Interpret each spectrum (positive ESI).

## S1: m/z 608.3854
87.0446:12[C4H7O2+] 89.0603:100[C4H9O2+] 90.0635:4 107.0706:1 117.0913:2[C6H13O2+] 131.0704:4 133.0860:68[C6H13O3+] 134.0894:5 175.0964:3 177.1121:20[C8H17O4+] 178.1156:2 221.1382:4[C10H21O5+] 265.1646:1[C12H25O6+] 283.1745:2 309.1910:1[C14H29O7+] 447.3470:1 591.3583:6 592.3619:2 608.3846:1[C26H58NO14+ precursor]
Identity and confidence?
HO-PEG13-OH, C26H54O14, [M+NH4]+, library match (level 2). SMILES O(CCOCCOCCOCCOCCO)CCOCCOCCOCCOCCOCCOCCOCCO Isomers are not excluded. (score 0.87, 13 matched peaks). Observed at 2.5 min.

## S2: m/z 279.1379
79.0548:3[C6H7+] 81.0704:3[C6H9+] 86.0970:3 91.0547:2[C7H7+] 107.0495:11[C7H7O+] 109.0287:3[C6H5O2+] 115.0544:4[C9H7+] 116.0626:4 117.0703:8[C9H9+] 123.0443:4[C7H7O2+] 129.0702:4[C10H9+] 131.0492:7[C9H7O+] 132.0578:3 133.0650:3[C9H9O+] 135.0805:8[C9H11O+] 145.0649:4[C10H9O+] 199.0754:10[C13H11O2+] 211.0753:61[C14H11O2+] 212.0786:11 219.0807:3[C16H11O+] 223.0753:7[C15H11O2+] 225.0909:55[C15H13O2+] 226.0943:11 237.0909:56[C16H13O2+] 238.0948:14 251.1062:5[C17H15O2+] 261.1275:4[C19H17O+] 279.1380:100[C19H19O2+ precursor]
Best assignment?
The ion is C19H19O2+. Confidence 0.99. Observed at 2.4 min.

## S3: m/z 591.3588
81.0340:1 87.0446:14[C4H7O2+] 89.0602:100[C4H9O2+] 90.0635:4 97.0290:2 107.0706:2 109.0287:4 117.0912:1[C6H13O2+] 125.0598:2 131.0703:5[C6H11O3+] 133.0860:63[C6H13O3+] 134.0893:5 151.0963:1 153.0546:4 171.0648:1 175.0965:2[C8H15O4+] 177.1121:15[C8H17O4+] 181.0495:3 185.0809:1 195.1230:2 215.0913:2 221.1386:1[C10H21O5+] 239.1487:2 259.1179:2 303.1427:2 347.1696:2 391.1956:1 447.3463:2
What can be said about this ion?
[M+H]+ of C26H54O14. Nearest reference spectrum HO-PEG13-OH, OCCOCCOCCOCCOCCOCCOCCOCCOCCOCCOCCOCCOCCO; the fit is partial, so an isomer is as likely. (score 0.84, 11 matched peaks). Observed at 2.5 min.

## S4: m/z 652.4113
87.0446:14[C4H7O2+] 89.0602:100[C4H9O2+] 90.0635:4 107.0706:1 117.0912:2[C6H13O2+] 131.0704:5[C6H11O3+] 133.0860:66[C6H13O3+] 134.0893:5 175.0963:3[C8H15O4+] 177.1120:19[C8H17O4+] 178.1154:2 221.1382:3[C10H21O5+] 283.1745:1 447.3466:1 635.3848:4[C28H59O15+] 636.3873:2 652.4116:1[C28H62NO15+ precursor]
Identity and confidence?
Formula C28H58O15, ion [M+NH4]+. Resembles HO-PEG14-OH (OCCOCCOCCOCCOCCOCCOCCOCCOCCOCCOCCOCCOCCOCCO) but not peak for peak; possibly an isomer. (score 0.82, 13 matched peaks). Observed at 2.6 min.

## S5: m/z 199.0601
95.0496:21[C6H7O+] 96.0529:1 105.0450:1 121.0285:1[C7H5O2+] 123.0442:16[C7H7O2+] 124.0475:2 125.0233:3[C6H5O3+] 140.0467:100[C7H8O3+•] 141.0500:10 155.0701:25[C8H11O3+] 156.0736:3 167.0337:2[C8H7O4+] 181.0494:6[C9H9O4+] 199.0600:3[C9H11O5+ precursor]
What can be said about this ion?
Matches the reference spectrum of Syringic acid. Formula C9H10O5, ion [M+H]+, structure COc1cc(C(=O)O)cc(OC)c1O. Stereochemistry is not determined. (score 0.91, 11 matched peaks). Observed at 2.5 min.

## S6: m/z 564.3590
87.0446:11[C4H7O2+] 89.0602:100[C4H9O2+] 90.0634:5 107.0705:1 117.0911:2[C6H13O2+] 131.0703:4[C6H11O3+] 133.0859:68[C6H13O3+] 134.0892:5 175.0964:3[C8H15O4+] 177.1120:20[C8H17O4+] 178.1155:2 221.1381:4[C10H21O5+] 265.1648:1[C12H25O6+] 283.1747:1 327.2008:1 447.3471:1 503.3064:1[C22H47O12+] 547.3317:7[C24H51O13+] 548.3353:3 564.3576:1[C24H54NO13+ precursor]
What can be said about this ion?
[M+NH4]+ of dodecaethylene glycol (C24H50O13); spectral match. C(CO)OCCOCCOCCOCCOCCOCCOCCOCCOCCOCCOCCO. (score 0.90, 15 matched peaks). Observed at 2.4 min.

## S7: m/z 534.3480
85.0290:3 87.0447:10[C4H7O2+] 89.0602:90[C4H9O2+] 90.0635:5 103.0758:100[C5H11O2+] 104.0790:6 109.1015:4[C8H13+] 117.0912:4 131.0707:3 133.0860:68[C6H13O3+] 133.1007:9[C10H13+] 134.0893:4 135.1168:6[C10H15+] 137.0594:3 137.0961:5[C9H13O+] 147.1016:37[C7H15O3+] 148.1051:4 175.1481:4 177.1121:18[C8H17O4+] 181.0496:6[C9H9O4+] 191.1434:4[C13H19O+] 193.1586:8[C13H21O+] 211.1693:5[C13H23O2+] 272.1088:5 447.3470:3 517.3206:9[C23H49O12+] 518.3244:3 534.3460:4[C23H52NO12+ precursor]
Identity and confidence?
Ion C23H52NO12+, likely [M+NH4]+ of C23H48O12; structure open. Likely class: Organooxygen compounds. Confidence 1.00. Observed at 2.6 min.
Chance of each structure for C23H48O12 [M+NH4]+: COCCOCCOCCOCCOCCOCCOCCOCCOCCOCCOCCO 47%; something else 53%

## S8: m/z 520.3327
87.0446:9[C4H7O2+] 89.0602:100[C4H9O2+] 90.0635:5 131.0704:4[C6H11O3+] 133.0860:68[C6H13O3+] 134.0893:6 175.0963:2[C8H15O4+] 177.1121:20[C8H17O4+] 178.1156:2 221.1381:4[C10H21O5+] 239.1489:1 265.1643:1 283.1742:2 459.2805:1 503.3059:10[C22H47O12+] 504.3093:3
Best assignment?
undecaethylene glycol, C22H46O12, [M+NH4]+, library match (level 2). SMILES OCCOCCOCCOCCOCCOCCOCCOCCOCCOCCOCCO. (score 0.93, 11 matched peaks). Observed at 2.3 min.

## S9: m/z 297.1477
81.0705:4[C6H9+] 99.0445:4[C5H7O2+] 107.0495:19[C7H7O+] 117.0702:5[C9H9+] 123.0442:6[C7H7O2+] 131.0492:28[C9H7O+] 132.0575:14[C9H8O+•] 133.0652:9[C9H9O+] 145.0648:4[C10H9O+] 147.0805:5[C10H11O+] 161.0961:11[C11H13O+] 162.1037:4 199.0755:15[C13H11O2+] 211.0753:100[C14H11O2+] 212.0786:18 213.0922:4[C14H13O2+] 223.0751:9[C15H11O2+] 225.0909:41[C15H13O2+] 226.0943:8 237.0908:33[C16H13O2+] 238.0945:9 241.0857:18[C15H13O3+] 242.0890:4 253.1223:4[C17H17O2+] 261.1272:5[C19H17O+] 279.1377:71[C19H19O2+] 280.1410:19 297.1466:4[C19H21O3+ precursor]
Identity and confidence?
Ion C19H21O3+, likely [M+H]+ of C19H20O3; structure open. Confidence 0.98. Observed at 2.4 min.
Chance of each structure for C19H20O3 [M+H]+: Acerogenin L, O=C1CCCCc2ccc(cc2)Oc2cc(ccc2O)CC1 6%; Oc1ccc2cc1Oc1ccc(cc1)CCC(O)CCC=C2 (in silico) 4%; something else 90%

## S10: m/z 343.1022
81.0340:7[C5H5O+] 85.0289:4 95.0495:1 97.0288:3 99.0443:2 109.0286:4[C6H5O2+] 123.0441:2 127.0391:2 131.0491:2 133.0648:5[C9H9O+] 135.0804:2 137.0596:21[C8H9O2+] 140.0467:6 151.0752:1 155.0701:5[C8H11O3+] 163.0752:10[C10H11O2+] 171.0652:3 177.0909:1 181.0493:100[C9H9O4+] 182.0527:13 199.0599:4 237.0907:2 279.1012:2 297.1118:4 298.1150:1 325.0914:7[C15H17O8+] 326.0949:2
What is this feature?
The ion is C15H19O9+. Confidence 1.00. Observed at 2.6 min.

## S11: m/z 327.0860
89.0602:11 95.0496:2 99.0445:2 109.0288:6[C6H5O2+] 109.0650:4 119.0494:2 123.0442:13[C7H7O2+] 123.0807:2 125.0599:3 125.0962:3 133.0859:6 137.0597:3 147.0440:18[C9H7O2+] 163.0389:18[C9H7O3+] 165.0548:6[C9H9O3+] 175.0390:100[C10H7O3+] 176.0423:13 177.0549:8[C10H9O3+] 187.0388:2 189.0545:6[C11H9O3+] 205.0494:15[C11H9O4+] 211.0754:13[C14H11O2+] 212.0788:3 217.0494:5[C12H9O4+] 225.0912:9[C15H13O2+] 309.0756:4 309.1115:3 327.0861:41[C18H15O6+ precursor]
What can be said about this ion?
The ion is C18H15O6+. Confidence 0.99. Observed at 2.4 min.

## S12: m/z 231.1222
79.0548:4 83.0861:100[C6H11+] 84.0894:7 93.0703:8[C7H9+] 95.0860:8[C7H11+] 97.0653:3 107.0858:3 111.0807:58[C7H11O+] 112.0842:5 120.0811:3 121.0649:6[C8H9O+] 121.1013:9[C9H13+] 129.0910:12[C7H13O2+] 131.0856:4 139.0753:11[C8H11O2+] 149.0960:5[C10H13O+] 153.0180:4 157.0859:35[C8H13O3+] 158.0893:3 166.1590:4 167.1068:6[C10H15O2+] 175.0965:89[C8H15O4+] 176.0999:10 184.1695:54 185.1730:17 213.1119:45[C11H17O4+] 214.1151:8 231.1222:59[C11H19O5+ precursor]
Which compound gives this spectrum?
Ion C11H19O5+, likely [M+H]+ of C11H18O5; structure open. Confidence 0.81. Observed at 2.3 min.
Chance of each structure for C11H18O5 [M+H]+: 8-(oxiran-2-ylmethoxy)-8-oxooctanoic acid, O=C(O)CCCCCCC(=O)OCC1CO1 23%; something else 77%

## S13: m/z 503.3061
87.0446:9[C4H7O2+] 89.0602:100[C4H9O2+] 90.0635:5 107.0707:1[C4H11O3+] 117.0915:1[C6H13O2+] 131.0493:1 131.0703:3[C6H11O3+] 133.0860:61[C6H13O3+] 134.0892:5 175.0965:2[C8H15O4+] 177.1120:14[C8H17O4+] 178.1154:2 181.0492:2 221.1380:2[C10H21O5+] 447.3481:1
Identity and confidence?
C22H46O12, seen as [M+H]+. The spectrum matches undecaethylene glycol, OCCOCCOCCOCCOCCOCCOCCOCCOCCOCCOCCO (MSI level 2). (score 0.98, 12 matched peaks). Observed at 2.4 min.

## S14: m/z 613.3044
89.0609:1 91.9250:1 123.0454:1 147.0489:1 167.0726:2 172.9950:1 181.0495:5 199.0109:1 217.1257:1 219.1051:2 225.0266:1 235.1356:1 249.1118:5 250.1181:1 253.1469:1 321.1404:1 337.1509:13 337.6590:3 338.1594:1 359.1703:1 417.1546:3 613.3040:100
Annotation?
Not annotated. Observed at 2.3 min.

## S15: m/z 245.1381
79.0548:8[C6H7+] 81.0705:10[C6H9+] 83.0497:4 83.0861:24[C6H11+] 93.0703:7[C7H9+] 95.0861:3 97.1016:78[C7H13+] 98.1049:6 107.0858:23[C8H11+] 109.1014:6[C8H13+] 111.0806:3 121.1012:3 124.0871:5 125.0962:100[C8H13O+] 126.0995:10 135.0805:12[C9H11O+] 143.1066:8[C8H15O2+] 153.0910:10[C9H13O2+] 163.1121:2 171.1015:16[C9H15O3+] 183.1019:6[C10H15O3+] 189.1120:87[C9H17O4+] 190.1154:11 211.1331:3 227.1274:22[C12H19O4+] 228.1308:3 228.1577:3 245.1381:77[C12H21O5+ precursor]
Best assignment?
The ion is C12H21O5+. Confidence 0.99. Observed at 2.6 min.

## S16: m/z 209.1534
81.0704:18[C6H9+] 83.0497:26[C5H7O+] 85.0653:16[C5H9O+] 93.0703:38[C7H9+] 95.0860:17[C7H11+] 99.0445:100[C5H7O2+] 99.0808:35[C6H11O+] 105.0702:17[C8H9+] 107.0858:25[C8H11+] 109.0651:23[C7H9O+] 109.1014:23[C8H13+] 111.0807:26[C7H11O+] 119.0857:18[C9H11+] 121.1013:18[C9H13+] 123.0806:72[C8H11O+] 125.0962:74[C8H13O+] 127.0754:16[C7H11O2+] 133.1012:58[C10H13+] 135.0804:21[C9H11O+] 149.0597:13 149.0960:15[C10H13O+] 151.1117:54[C10H15O+] 153.0909:67[C9H13O2+] 163.1481:13[C12H19+] 167.0703:18 173.1325:21[C13H17+] 191.1429:21[C13H19O+] 209.1534:32[C13H21O2+ precursor]
Identity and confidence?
The ion is C13H21O2+. Confidence 1.00. Observed at 2.3 min.

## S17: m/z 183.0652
77.0392:2 81.0704:1 95.0496:67[C6H7O+] 95.0859:2 96.0529:5 97.0651:2 99.0445:1 105.0450:3 110.0365:2 113.9639:2 119.0858:1 123.0442:100[C7H7O2+] 123.0800:3 124.0474:9 125.0597:15[C7H9O2+] 137.0961:2 139.0390:1 140.0467:26[C7H8O3+•] 141.0494:2 153.0545:37[C8H9O3+] 154.0623:10[C8H10O3+•] 155.0701:36[C8H11O3+] 156.0736:4 161.0119:2 165.0909:2 169.0493:2 170.0572:3 183.0652:9[C9H11O4+ precursor]
What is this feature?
Ion C9H11O4+, likely [M+H]+ of C9H10O4; structure open. Confidence 0.98. Observed at 2.3 min.
Chance of each structure for C9H10O4 [M+H]+: Syringaldehyde, COc1cc(C=O)cc(OC)c1O 29%; 5-hydroxy-2,4-dimethoxybenzaldehyde, COc1cc(OC)c(C=O)cc1O 3%; 4-hydroxy-2,5-dimethoxybenzaldehyde, COc1cc(C=O)c(OC)cc1O 3%; something else 65%

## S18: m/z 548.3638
85.0289:2 87.0446:9[C4H7O2+] 89.0602:100[C4H9O2+] 90.0635:5 107.0706:2 117.0912:1 131.0704:4 133.0860:81[C6H13O3+] 134.0893:6 167.0696:1 175.0963:2 177.1121:29[C8H17O4+] 178.1154:3 181.0494:2 206.0557:1 207.0626:1 221.1381:5[C10H21O5+] 239.1496:2 249.1118:3 283.1750:3 320.1019:2 327.2009:2 365.0842:2 447.3479:2 459.2799:2 503.3057:16[C22H47O12+] 504.3095:5 548.3640:11[C24H54NO12+ precursor]
Which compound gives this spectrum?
Ion C24H54NO12+, likely [M+NH4]+ of C24H50O12; structure open. Likely class: Organooxygen compounds. Confidence 0.93. Observed at 2.4 min.
Chance of each structure for C24H50O12 [M+NH4]+: CCOCCOCCOCCOCCOCCOCCOCCOCCOCCOCCOCCO (in silico) 13%; something else 87%

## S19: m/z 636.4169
87.0446:14[C4H7O2+] 89.0602:100[C4H9O2+] 90.0635:5 107.0707:2 109.0287:1 113.0597:1 117.0912:1 131.0703:5[C6H11O3+] 133.0860:83[C6H13O3+] 134.0893:6 151.0392:1 175.0964:4 177.1121:27[C8H17O4+] 178.1149:2 181.0494:5[C9H9O4+] 221.1382:5[C10H21O5+] 239.1487:1 283.1754:3 309.1906:1 327.2021:1 403.1918:1 447.3446:2 591.3581:9[C26H55O14+] 592.3607:4 636.4166:13[C28H62NO14+ precursor]
Identity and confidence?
Ion C28H62NO14+, likely [M+NH4]+ of C28H58O14; structure open. Likely class: Organooxygen compounds. Confidence 0.93. Observed at 2.5 min.
Chance of each structure for C28H58O14 [M+NH4]+: CCOCCOCCOCCOCCOCCOCCOCCOCCOCCOCCOCCOCCOCCO 19%; OCCOCCOCCOCCOCCOCCOCCCCOCCOCCOCCOCCOCCOCCO (in silico) 13%; something else 68%

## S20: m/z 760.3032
81.0341:3[C5H5O+] 85.0290:3[C4H5O2+] 145.0667:5 167.0702:22[C9H11O3+] 168.0741:3 173.0597:39[C11H9O2+] 174.0655:6 187.0782:4 190.0624:12[C11H10O3+•] 203.0702:6[C12H11O3+] 205.0859:100[C12H13O3+] 206.0892:14 217.0858:31[C13H13O3+] 218.0894:5 219.1017:4[C13H15O3+] 235.0963:20[C13H15O4+] 236.0996:3 247.0964:7[C14H15O4+] 249.1119:20 265.1069:34[C14H17O5+] 266.1101:6 330.1095:7 331.1157:4 351.1233:3 383.1485:9[C22H23O6+] 384.1517:3 401.1594:11[C22H25O7+] 402.1628:3
Annotation?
[M+NH4]+ of Eleutheroside E (C34H46O18); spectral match. COc1cc(C2OCC3C(c4cc(OC)c(OC5OC(CO)C(O)C(O)C5O)c(OC)c4)OCC23)cc(OC)c1OC1OC(CO)C(O)C(O)C1O Stereochemistry is not determined. Observed at 2.3 min.

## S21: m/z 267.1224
99.0445:2 129.0700:4[C10H9+] 131.0856:8[C10H11+] 143.0854:2 144.0569:2 145.0649:2 157.0647:4[C11H9O+] 159.0804:17[C11H11O+] 160.0837:2 161.0961:5[C11H13O+] 170.0721:2 171.0804:3 173.0596:2 175.0756:2 187.0753:16[C12H11O2+] 188.0790:3 189.0910:8[C12H13O2+] 191.1066:2 199.0751:2 204.0780:8 205.0843:2 216.0780:2 219.1013:6[C13H15O3+] 221.1172:4 231.1015:6[C14H15O3+] 231.1375:2 249.1119:100[C14H17O4+] 250.1152:20
Which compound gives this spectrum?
Ion C14H19O5+, likely [M+H]+ of C14H18O5; structure open. Confidence 0.95. Observed at 2.3 min.

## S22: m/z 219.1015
115.0544:2 128.0620:2 129.0700:11[C10H9+] 131.0493:2 131.0856:19[C10H11+] 132.0889:2 137.0598:2 141.0698:14[C11H9+] 157.0647:15[C11H9O+] 158.0725:6 159.0804:23[C11H11O+] 160.0519:2 160.0836:3 161.0963:2 163.0752:2 169.0646:10[C12H9O+] 170.0719:4 174.0676:36[C11H10O2+•] 175.0740:10 186.0675:9[C12H10O2+•] 187.0736:3 188.0831:2 189.0909:90[C12H13O2+] 190.0942:15 191.1070:7[C12H15O2+] 201.0909:36[C13H13O2+] 202.0943:6 219.1015:100[C13H15O3+ precursor]
Best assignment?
The ion is C13H15O3+. Possibly formed in the source. Confidence 1.00. Observed at 2.4 min.

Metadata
Listed for the study as a whole: Homo sapiens, environmental samples
Acquired on: Orbitrap (Q-Exactive)
Preparation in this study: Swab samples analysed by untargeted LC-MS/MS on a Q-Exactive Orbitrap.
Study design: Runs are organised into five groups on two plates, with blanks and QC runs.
Sample: material: swab
Repository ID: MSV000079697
